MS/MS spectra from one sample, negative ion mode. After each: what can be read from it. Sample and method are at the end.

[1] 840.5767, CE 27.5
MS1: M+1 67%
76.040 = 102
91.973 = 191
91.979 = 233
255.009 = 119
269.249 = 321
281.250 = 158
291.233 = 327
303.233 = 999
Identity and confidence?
C46H83NO10P-; most likely C45H82NO8P as [M+HCOO]-. No structure assigned. Observed at 9.4 min.
Assigned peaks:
  303.233: C20H31O2-
  291.233: C19H31O2-
  281.250: C18H33O2-
  269.249: C17H33O2-
  76.040: C2H6NO2-

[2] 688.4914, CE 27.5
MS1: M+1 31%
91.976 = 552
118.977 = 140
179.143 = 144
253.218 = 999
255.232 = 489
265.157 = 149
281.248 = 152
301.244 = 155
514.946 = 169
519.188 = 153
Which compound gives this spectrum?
[M-H]- of PE 32:1, C37H72NO8P. Observed at 9.2 min.
Assigned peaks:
  281.248: C18H33O2-
  265.157: C12H26O4P-
  255.232: C16H31O2-
  253.218: C16H29O2-

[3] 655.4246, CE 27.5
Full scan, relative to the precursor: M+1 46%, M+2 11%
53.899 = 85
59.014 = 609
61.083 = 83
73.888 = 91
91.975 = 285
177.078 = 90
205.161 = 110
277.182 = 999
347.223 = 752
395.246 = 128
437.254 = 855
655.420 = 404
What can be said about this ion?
C39H59O8-; most likely C39H60O8 as [M-H]-. No structure assigned. Observed at 4.7 min.
Assigned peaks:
  655.420: C39H59O8- (precursor)
  437.254: C24H37O7-
  395.246: C22H35O6-
  347.223: C21H31O4-
  277.182: C17H25O3-
  205.161: C14H21O-
  177.078: C7H13O5-
  59.014: C2H3O2-
Possible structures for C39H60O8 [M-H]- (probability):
  CC(C)(C)c1cc(CCC(=O)OCC(CO)(CO)COC(=O)CCc2cc(C(C)(C)C)c(O)c(C(C)(C)C)c2)cc(C(C)(C)C)c1O 0.55
  other 0.45

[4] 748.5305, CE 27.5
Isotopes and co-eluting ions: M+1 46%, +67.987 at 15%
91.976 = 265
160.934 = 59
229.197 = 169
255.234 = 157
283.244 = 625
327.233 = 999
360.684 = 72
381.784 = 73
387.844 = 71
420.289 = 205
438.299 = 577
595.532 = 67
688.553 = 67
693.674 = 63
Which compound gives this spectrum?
Ion formula C43H75NO7P-; adduct and structure open. Class: Glycerophospholipids. Observed at 10.1 min.
Assigned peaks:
  438.299: C21H45NO6P-
  420.289: C21H43NO5P-
  283.244: C21H31-
  255.234: C16H31O2-
  229.197: C17H25-

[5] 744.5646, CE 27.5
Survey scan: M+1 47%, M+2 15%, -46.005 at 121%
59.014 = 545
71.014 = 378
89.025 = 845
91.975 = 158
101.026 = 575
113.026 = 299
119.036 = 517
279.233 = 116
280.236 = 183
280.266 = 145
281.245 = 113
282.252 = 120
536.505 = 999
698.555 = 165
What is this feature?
Ion formula C41H78NO10-; adduct and structure open. Observed at 9.0 min.
Assigned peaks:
  698.555: C40H76NO8- (CH2O2 lost)
  536.505: C34H66NO3-
  280.266: C18H34NO-
  279.233: C18H31O2-
  119.036: C4H7O4-
  101.026: C4H5O3-
  89.025: C3H5O3-
  71.014: C3H3O2-
  59.014: C2H3O2-

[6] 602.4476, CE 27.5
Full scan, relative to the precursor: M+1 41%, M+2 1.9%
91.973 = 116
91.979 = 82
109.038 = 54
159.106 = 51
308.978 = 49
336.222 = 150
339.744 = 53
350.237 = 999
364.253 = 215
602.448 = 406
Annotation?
C33H64NO6S-; most likely C33H65NO6S as [M-H]-. No structure assigned. Observed at 6.1 min.
Assigned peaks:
  602.448: C33H64NO6S- (precursor)
  364.253: C18H38NO4S-
  350.237: C17H36NO4S-
  336.222: C16H34NO4S-

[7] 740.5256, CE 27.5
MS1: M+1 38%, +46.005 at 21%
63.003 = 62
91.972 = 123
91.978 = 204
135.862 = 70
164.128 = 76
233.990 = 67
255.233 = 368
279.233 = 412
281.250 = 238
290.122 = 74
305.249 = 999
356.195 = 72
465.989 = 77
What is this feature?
C41H75NO8P-; most likely C41H76NO8P as [M-H]-. No structure assigned. Observed at 10.1 min.
Assigned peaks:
  305.249: C20H33O2-
  281.250: C18H33O2-
  279.233: C18H31O2-
  255.233: C16H31O2-

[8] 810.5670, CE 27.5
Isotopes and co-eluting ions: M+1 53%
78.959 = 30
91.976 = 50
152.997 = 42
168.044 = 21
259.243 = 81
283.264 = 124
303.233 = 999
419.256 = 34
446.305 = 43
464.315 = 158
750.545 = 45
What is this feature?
C45H81NO9P-; most likely C44H80NO7P as [M+HCOO]-. No structure assigned. Observed at 9.8 min.
Assigned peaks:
  750.545: C43H77NO7P- (C2H4O2 lost)
  464.315: C23H47NO6P-
  446.305: C23H45NO5P-
  303.233: C20H31O2-
  283.264: C18H35O2-
  259.243: C19H31-
  152.997: C3H6O5P-

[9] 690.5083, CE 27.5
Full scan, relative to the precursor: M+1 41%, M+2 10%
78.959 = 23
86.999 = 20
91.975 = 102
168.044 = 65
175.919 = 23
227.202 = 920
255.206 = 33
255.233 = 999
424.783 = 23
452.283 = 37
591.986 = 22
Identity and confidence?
Ion formula C37H73NO8P-; adduct and structure open. Observed at 8.5 min.
Assigned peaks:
  255.233: C16H31O2-
  227.202: C14H27O2-
  168.044: C4H11NO4P-

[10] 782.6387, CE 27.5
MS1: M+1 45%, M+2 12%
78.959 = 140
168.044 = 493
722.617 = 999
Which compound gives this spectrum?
Unassigned. Observed at 8.7 min.

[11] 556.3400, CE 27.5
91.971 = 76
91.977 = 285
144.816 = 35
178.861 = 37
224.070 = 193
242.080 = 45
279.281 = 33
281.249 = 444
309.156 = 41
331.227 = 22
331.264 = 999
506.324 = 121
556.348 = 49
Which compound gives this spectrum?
C29H51NO7P-; most likely C29H52NO7P as [M-H]-. No structure assigned. Observed at 3.2 min.
Assigned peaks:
  556.348: C29H51NO7P- (precursor)
  331.264: C22H35O2-
  281.249: C18H33O2-
  242.080: C7H17NO6P-
  224.070: C7H15NO5P-
Possible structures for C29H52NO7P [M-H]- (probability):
  CCCCCC=CCC=CCC=CCC=CCCCCCC(=O)OCC(O)COP(=O)(O)OCCN(C)C (in silico) 0.14
  other 0.86

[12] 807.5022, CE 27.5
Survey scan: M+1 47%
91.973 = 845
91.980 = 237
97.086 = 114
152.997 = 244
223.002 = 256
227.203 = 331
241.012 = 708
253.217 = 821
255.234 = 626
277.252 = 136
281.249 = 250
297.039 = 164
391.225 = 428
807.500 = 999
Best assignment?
phosphatidylinositol; PI 32:1; C41H77O13P; [M-H]-. Observed at 7.7 min.
Assigned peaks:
  807.500: C41H76O13P- (precursor)
  391.225: C19H36O6P-
  297.039: C9H14O9P-
  281.249: C18H33O2-
  255.234: C16H31O2-
  253.217: C16H29O2-
  241.012: C6H10O8P-
  227.203: C14H27O2-
  223.002: C6H8O7P-
  152.997: C3H6O5P-

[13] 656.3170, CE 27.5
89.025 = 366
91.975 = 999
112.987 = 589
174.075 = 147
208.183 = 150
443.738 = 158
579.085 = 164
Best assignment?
Ion formula C30H52NNaO11P-; adduct and structure open. Another ion of the same compound would help confirm this. Observed at 2.6 min.
Assigned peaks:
  174.075: C5H13NNaO4-
  112.987: C2H2NaO4-
  89.025: C3H5O3-

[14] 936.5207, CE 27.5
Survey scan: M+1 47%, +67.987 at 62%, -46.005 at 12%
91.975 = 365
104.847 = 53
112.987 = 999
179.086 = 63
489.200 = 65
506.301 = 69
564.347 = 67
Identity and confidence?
No annotation. Observed at 8.2 min.

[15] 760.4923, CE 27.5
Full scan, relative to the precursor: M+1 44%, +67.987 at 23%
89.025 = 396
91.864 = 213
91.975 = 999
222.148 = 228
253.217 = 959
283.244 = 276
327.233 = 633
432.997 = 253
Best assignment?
[M-H]- of PE 38:7, C43H72NO8P. Observed at 7.3 min.
Assigned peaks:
  283.244: C21H31-
  253.217: C16H29O2-
  89.025: C3H5O3-

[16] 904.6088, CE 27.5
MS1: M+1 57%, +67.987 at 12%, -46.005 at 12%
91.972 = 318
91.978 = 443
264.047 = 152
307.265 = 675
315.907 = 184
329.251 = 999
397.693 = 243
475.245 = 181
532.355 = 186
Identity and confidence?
Ion formula C51H87NO10P-; adduct and structure open. Observed at 10.1 min.
Assigned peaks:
  329.251: C22H33O2-
  307.265: C20H35O2-

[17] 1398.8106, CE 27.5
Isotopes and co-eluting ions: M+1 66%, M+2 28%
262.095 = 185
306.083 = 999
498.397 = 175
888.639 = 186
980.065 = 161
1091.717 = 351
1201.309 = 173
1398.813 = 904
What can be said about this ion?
Ion formula C67H120N3O27-; adduct and structure open. Observed at 8.7 min.
Assigned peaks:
  1398.813: C67H120N3O27- (precursor)
  498.397: C32H52NO3-
  306.083: C11H16NO9-
  262.095: C10H16NO7-

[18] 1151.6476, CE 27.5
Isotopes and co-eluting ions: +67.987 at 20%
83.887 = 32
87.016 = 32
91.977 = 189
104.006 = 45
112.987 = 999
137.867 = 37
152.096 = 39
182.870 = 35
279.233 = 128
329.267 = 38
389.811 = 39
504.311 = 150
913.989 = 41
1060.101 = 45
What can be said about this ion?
Unassigned. Observed at 2.7 min.

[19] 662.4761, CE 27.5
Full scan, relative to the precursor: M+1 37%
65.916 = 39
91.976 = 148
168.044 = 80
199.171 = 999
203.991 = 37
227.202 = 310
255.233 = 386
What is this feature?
Ion formula C35H69NO8P-; adduct and structure open. Observed at 7.1 min.
Assigned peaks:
  255.233: C16H31O2-
  227.202: C14H27O2-
  199.171: C12H23O2-
  168.044: C4H11NO4P-

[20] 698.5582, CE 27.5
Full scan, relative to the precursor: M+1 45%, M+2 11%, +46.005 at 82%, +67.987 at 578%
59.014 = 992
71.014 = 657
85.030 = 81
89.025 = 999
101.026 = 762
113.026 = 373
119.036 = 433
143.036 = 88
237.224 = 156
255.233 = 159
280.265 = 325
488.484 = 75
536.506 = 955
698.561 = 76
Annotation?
Ion formula C40H76NO8-; adduct and structure open. Class: Sphingolipids. Observed at 9.0 min.
Assigned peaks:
  698.561: C40H76NO8- (precursor)
  536.506: C34H66NO3- (C6H10O5 lost)
  488.484: C33H62NO-
  280.265: C18H34NO-
  255.233: C16H31O2-
  237.224: C16H29O-
  143.036: C6H7O4-
  119.036: C4H7O4-
  101.026: C4H5O3-
  89.025: C3H5O3-
  85.030: C4H5O2-
  71.014: C3H3O2-
  59.014: C2H3O2-

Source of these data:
Mass spectrometer: Thermo Q Exactive Orbitrap
Run type: pooled QC
Run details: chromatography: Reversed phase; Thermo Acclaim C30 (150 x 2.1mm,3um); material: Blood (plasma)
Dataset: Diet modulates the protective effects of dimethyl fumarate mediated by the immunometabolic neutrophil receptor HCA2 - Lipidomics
